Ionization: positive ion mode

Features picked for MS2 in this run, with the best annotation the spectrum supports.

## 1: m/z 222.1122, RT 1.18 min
222.1123[999] (precursor),204.1380[40],204.1016[249] (C12H14NO2+ (H2O lost)),204.0647[67],194.1178[12] (C11H16NO2+ (CO lost)),194.0798[18] (C10H12NO3+ (C2H4 lost)),186.0905[23] (C12H12NO+ (2 H2O lost)),178.1221[12] (C11H16NO+ (CO2 lost)),178.0849[15] (C10H12NO2+ (C2H4O lost)),176.1060[82] (C11H14NO+ (CH2O2 lost)),176.0695[27] (C10H10NO2+ (C2H6O lost)),169.0489[12],164.0702[20] (C9H10NO2+ (C3H6O lost)),163.0863[33],162.0910[27] (C10H12NO+ (C2H4O2 lost)),160.1116[15] (C11H14N+ (CH2O3 lost)),160.0752[11] (C10H10NO+ (C2H6O2 lost)),158.0961[25] (C11H12N+ (CH2O2 + H2O lost)),158.0808[19] (C7H12NO3+ (C5H4 lost)),150.1274[51] (C10H16N+ (C2O3 lost)),144.0803[11] (C10H10N+ (C2H6O3 lost)),141.0545[13] (C7H9O3+ (C5H7N lost)),136.1117[11] (C9H14N+ (C3H2O3 lost)),136.0612[13],134.0960[12] (C9H12N+ (C3H4O3 lost)),130.0859[18] (C6H12NO2+ (C6H4O lost)),120.0804[11] (C8H10N+ (C4H6O3 lost)),116.0705[18] (C5H10NO2+ (C7H6O lost)),91.0540[93] (C7H7+ (C5H9NO3 lost)),87.0439[12] (C4H7O2+ (C8H9NO lost))
What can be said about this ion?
Ion formula C12H16NO3+; adduct and structure open.

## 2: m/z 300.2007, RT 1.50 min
283.1742[504] (C12H27O7+ (NH3 lost)),177.1118[174],133.0856[592],89.0596[999] (C4H9O2+ (*CCOCCO)),87.0439[99] (C4H7O2+)
Annotation?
Best structure, with high confidence: Hexaethylene glycol, OCCOCCOCCOCCOCCOCCO (C12H26O7, [M+NH4]+). Likely class: Organooxygen compounds.
Possible structures for C12H26O7 [M+NH4]+ (probability): Hexaethylene glycol, OCCOCCOCCOCCOCCOCCO (94%) | other (6%)

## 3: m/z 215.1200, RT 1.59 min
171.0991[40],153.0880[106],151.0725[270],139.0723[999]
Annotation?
Unknown.
